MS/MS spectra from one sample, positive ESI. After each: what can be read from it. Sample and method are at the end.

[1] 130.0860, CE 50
56.050 61 C3H6N+ (C3H6O2 lost)
70.065 81 C4H8N+ (C2H4O2 lost)
84.044 442 C4H6NO+ (C2H6O lost)
84.081 999 C5H10N+ (CH2O2 lost)
130.086 211 precursor
Assignment: The ion is C6H12NO2+. Likely class: Carboxylic acids and derivatives. Possibly formed in the source. (p = 1.00). Observed at 423 s.

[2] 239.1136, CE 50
56.049 41 C3H6N+
70.065 36
74.060 64 C3H8NO+
81.044 113 C4H5N2+
82.052 275
83.060 94 C4H7N2+
93.045 55 C5H5N2+
95.060 114 C5H7N2+
98.060 47 C5H8NO+
108.056 33
110.071 999 C5H8N3+
113.071 41 C5H9N2O+
122.071 592 C6H8N3+
125.071 20
134.072 33
136.050 78 C6H6N3O+
138.066 51 C6H8N3O+
146.060 35
148.066 37
148.087 94 C8H10N3+ (C2H5NO3 lost)
150.066 204 C7H8N3O+ (C3H7NO2 lost)
166.061 89 C7H8N3O2+ (C3H7NO lost)
166.098 58 C8H12N3O+ (C2H3NO2 lost)
167.093 483 C7H11N4O+ (C3H4O2 lost)
176.082 42 C9H10N3O+ (CH5NO2 lost)
178.062 102 C8H8N3O2+ (C2H7NO lost)
193.108 128 C9H13N4O+ (CH2O2 lost)
195.088 623 C8H11N4O2+ (C2H4O lost)
195.109 34
199.859 22
219.094 22
221.104 75 C10H13N4O2+ (H2O lost)
239.114 255 precursor
Assignment: The ion is C10H15N4O3+. Likely class: Carboxylic acids and derivatives. Possibly formed in the source. (p = 0.99). Observed at 423 s.

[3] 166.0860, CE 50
79.054 23 C6H7+ (C3H5NO2 lost)
93.070 33 C7H9+ (C2H3NO2 lost)
103.054 153 C8H7+ (CH5NO2 lost)
107.049 31 C7H7O+ (C2H5NO lost)
120.081 999 C8H10N+ (CH2O2 lost)
131.049 21 C9H7O+ (H2O + NH3 lost)
Assignment: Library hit: Phenylalanine; C9H11NO2; [M+H]+; NC(Cc1ccccc1)C(=O)O. (Organic acids and derivatives / Carboxylic acids and derivatives). Observed at 423 s.

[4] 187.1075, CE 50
70.065 999 C4H8N+
86.097 24
95.060 72 C5H7N2+ (C3H8O3 lost)
109.076 78 C6H9N2+ (C2H6O3 lost)
113.107 21
123.092 27
139.087 24
151.087 29
169.097 21
187.107 98 precursor
Assignment: The ion is C8H15N2O3+. Possibly formed in the source. (p = 1.00). Observed at 424 s.

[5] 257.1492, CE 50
55.054 56 C4H7+
70.065 259 C4H8N+
84.081 193 C5H10N+
98.060 400 C5H8NO+
98.096 999 C6H12N+
112.112 89 C7H14N+
126.055 68 C6H8NO2+
Assignment: Ion C12H21N2O4+, likely [M+H]+ of C12H20N2O4; structure open. Likely class: Carboxylic acids and derivatives. (p = 0.76). Observed at 423 s.
Candidates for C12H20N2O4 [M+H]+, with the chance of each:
  CCC(C)C(NC(=O)CN1CCCC1=O)C(=O)O (10%)
  CC(C)CC(NC(=O)C1CCCN1C=O)C(=O)O (in silico) (6%)
  CCC(C)C(NC(=O)C1CCCN1C=O)C(=O)O (in silico) (5%)
  CC(C)CC(NC(=O)CN1CCCC1=O)C(=O)O (3%)
  something else (76%)

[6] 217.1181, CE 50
55.054 93 C4H7+
56.050 29
67.054 47 C5H7+
70.065 121 C4H8N+
71.069 25
72.081 553 C4H10N+
84.081 999 C5H10N+
85.065 62 C5H9O+
101.107 22
129.102 138 C6H13N2O+ (C3H4O3 lost)
130.086 72 C6H12NO2+ (C3H5NO2 lost)
217.118 46 precursor
Assignment: Ion C9H17N2O4+, likely [M+H]+ of C9H16N2O4; structure open. Likely class: Carboxylic acids and derivatives. (p = 0.96). Observed at 422 s.
Candidates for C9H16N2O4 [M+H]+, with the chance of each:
  2,5-Bis(acetylamino)pentanoic acid, CC(=O)NCCCC(NC(C)=O)C(=O)O (5%)
  6-acetamido-2-formamidohexanoic acid, CC(=O)NCCCCC(NC=O)C(=O)O (4%)
  6-amino-2-(2-oxopropanoylamino)hexanoic acid, CC(=O)C(=O)NC(CCCCN)C(=O)O (in silico) (3%)
  2-acetamido-6-formamidohexanoic acid, CC(=O)NC(CCCCNC=O)C(=O)O (in silico) (3%)
  something else (85%)

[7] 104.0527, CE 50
41.977 22
45.033 20
56.049 681 C3H6N+ (CH4S lost)
58.065 43 C3H8N+ (CH2S lost)
60.081 34
61.011 999 C2H5S+ (C2H5N lost)
83.058 21
Assignment: Ion C4H10NS+, likely [M+H]+ of C4H9NS; structure open. (p = 0.94). Observed at 422 s.
Candidates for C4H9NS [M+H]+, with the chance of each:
  CSCCC=N (in silico) (17%)
  1-(methylsulfanylmethyl)aziridine, CSCN1CC1 (10%)
  N-(methylsulfanylmethyl)ethenamine, C=CNCSC (5%)
  something else (68%)

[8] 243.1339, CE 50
70.065 511 C4H8N+
83.061 135 C4H7N2+
84.044 492 C4H6NO+
84.081 707 C5H10N+
86.096 666 C5H12N+
95.060 153 C5H7N2+
98.060 553 C5H8NO+
98.096 999 C6H12N+
137.956 173
197.128 577 C10H17N2O2+ (CH2O2 lost)
243.134 347 precursor
Assignment: The ion is C11H19N2O4+. (p = 0.99). Observed at 421 s.

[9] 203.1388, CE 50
69.085 60
84.081 239 C5H10N+
86.096 999 C5H12N+
90.954 81
132.102 137 C6H14NO2+ (C3H5NO lost)
157.077 96
Assignment: Ion C9H19N2O3+, likely [M+H]+ of C9H18N2O3; structure open. Likely class: Carboxylic acids and derivatives. (p = 0.95). Observed at 420 s.
Candidates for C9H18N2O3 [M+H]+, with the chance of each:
  Ala-Ile, CCC(C)C(NC(=O)C(C)N)C(=O)O (23%)
  Ala-Leu, CC(C)CC(NC(=O)C(C)N)C(=O)O (4%)
  something else (73%)

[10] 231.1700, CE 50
55.054 183 C4H7+
69.070 93
70.065 48 C4H8N+
72.081 999 C4H10N+
86.060 22
86.096 795 C5H12N+
Assignment: Putatively ValylIsoleucine (C11H22N2O3, [M+H]+): CCC(C)C(NC(=O)C(N)C(C)C)C(=O)O A positional isomer or stereoisomer could give the same spectrum. Belongs to Organic acids and derivatives / Carboxylic acids and derivatives. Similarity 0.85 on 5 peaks. Observed at 423 s.

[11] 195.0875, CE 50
43.949 69
70.065 225 C4H8N+
81.045 108 C4H5N2+
82.052 693
82.065 90 C5H8N+
95.061 288 C5H7N2+
98.060 139 C5H8NO+ (C3H3N3O lost)
110.071 999 C5H8N3+ (C3H3NO2 lost)
122.071 930 C6H8N3+ (C2H3NO2 lost)
150.067 204
166.062 108
167.093 565 C7H11N4O+ (CO lost)
178.061 145 C8H8N3O2+ (NH3 lost)
195.088 577 precursor
Assignment: The ion is C8H11N4O2+. Likely class: Carboxylic acids and derivatives. Possibly formed in the source. (p = 1.00). Observed at 422 s.

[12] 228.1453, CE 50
60.056 68
70.065 100 C4H8N+
71.060 35
96.081 33
98.060 370 C5H8NO+
99.055 209 C4H7N2O+
123.091 27
124.076 22
141.102 634 C7H13N2O+ (C2H5N3O lost)
168.113 23
169.097 999 C8H13N2O2+ (CH5N3 lost)
211.119 64 C9H15N4O2+ (NH3 lost)
211.144 22
228.146 256 precursor
Assignment: Ion C9H18N5O2+, likely [M+H]+ of C9H17N5O2; structure open. Likely class: Carboxylic acids and derivatives. (p = 0.97). Observed at 421 s.
Candidates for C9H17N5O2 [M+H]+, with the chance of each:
  CC1NC(=O)C(CCCNC(=N)N)NC1=O (in silico) (15%)
  something else (85%)

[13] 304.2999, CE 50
56.049 24
58.065 407 C3H8N+
70.065 230 C4H8N+
74.060 30
84.081 36
86.096 53 C5H12N+
90.939 24
91.054 999 C7H7+
110.096 29
212.237 240 C14H30N+ (C7H8 lost)
304.300 351 precursor
Assignment: Benzododecinium, CCCCCCCCCCCC[N+](C)(C)Cc1ccccc1 or a close isomer (C21H38N, [M]+). Likely class: Benzene and substituted derivatives. (p = 0.95). Observed at 421 s.
Candidates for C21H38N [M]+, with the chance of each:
  Benzododecinium, CCCCCCCCCCCC[N+](C)(C)Cc1ccccc1 (95%)
  something else (5%)

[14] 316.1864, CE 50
70.065 999 C4H8N+
72.081 321 C4H10N+
84.081 90 C5H10N+
86.096 112 C5H12N+
215.145 72
Assignment: The ion is C14H26N3O5+. (p = 0.99). Observed at 422 s.

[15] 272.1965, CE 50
58.065 58 C3H8N+
70.065 999 C4H8N+
72.081 105 C4H10N+
84.081 166 C5H10N+
98.096 21
110.096 83 C7H12N+
127.087 141 C6H11N2O+
155.081 30
169.133 82 C9H17N2O+
173.129 50 C8H17N2O2+ (C5H9NO lost)
215.139 31
255.171 26
Assignment: Ion C13H26N3O3+, likely [M+H]+ of C13H25N3O3; structure open. Likely class: Carboxylic acids and derivatives. (p = 0.91). Observed at 423 s.

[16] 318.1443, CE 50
65.037 39
70.065 999 C4H8N+
72.081 64 C4H10N+
130.066 43
158.061 66 C10H8NO+
175.087 182 C10H11N2O+
221.092 201 C11H13N2O3+ (C5H7NO lost)
223.097 45
Assignment: Ion C16H20N3O4+, likely [M+H]+ of C16H19N3O4; structure open. Likely class: Carboxylic acids and derivatives. (p = 0.98). Observed at 423 s.
Candidates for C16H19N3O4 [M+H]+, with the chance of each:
  O=C(O)C(CC1C(=O)Nc2ccccc21)NC(=O)C1CCCN1 (in silico) (20%)
  something else (80%)

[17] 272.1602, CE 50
55.054 21
58.065 90 C3H8N+
70.065 999 C4H8N+
72.081 74 C4H10N+
82.065 21
84.081 190 C5H10N+
110.096 80 C7H12N+
127.087 139 C6H11N2O+
155.081 25
169.134 44 C9H17N2O+
173.129 42 C8H17N2O2+ (C4H5NO2 lost)
215.140 36
Assignment: Ion C12H22N3O4+, likely [M+H]+ of C12H21N3O4; structure open. Likely class: Carboxylic acids and derivatives. (p = 0.99). Observed at 424 s.
Candidates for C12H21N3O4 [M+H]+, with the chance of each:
  Pro-Val-Gly, CC(C)C(NC(=O)C1CCCN1)C(=O)NCC(=O)O (30%)
  Pro-Gly-Val, CC(C)C(NC(=O)CNC(=O)C1CCCN1)C(=O)O (4%)
  something else (66%)

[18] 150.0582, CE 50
56.049 999 C3H6N+ (C2H6O2S lost)
61.011 781 C2H5S+ (C3H7NO2 lost)
74.024 67 C2H4NO2+ (C3H8S lost)
74.060 50 C3H8NO+ (C2H4OS lost)
84.044 39 C4H6NO+ (CH6OS lost)
87.026 120 C4H7S+ (CH5NO2 lost)
102.055 110 C4H8NO2+ (CH4S lost)
104.053 390 C4H10NS+ (CH2O2 lost)
133.032 222 C5H9O2S+ (NH3 lost)
150.059 34 precursor
Assignment: [M+H]+, C5H11NO2S, CSCCC(N)C(=O)O, Methionine [level 2]. Belongs to Carboxylic acids and derivatives. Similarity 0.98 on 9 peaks. Observed at 421 s.

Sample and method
Sample origin: Escherichia coli
Instrument: Thermo Orbitrap Exploris 240
Sample metadata: treatment: untreated growth control; strain: clinical isolate; time: 2 h; material: culture supernatant
Title: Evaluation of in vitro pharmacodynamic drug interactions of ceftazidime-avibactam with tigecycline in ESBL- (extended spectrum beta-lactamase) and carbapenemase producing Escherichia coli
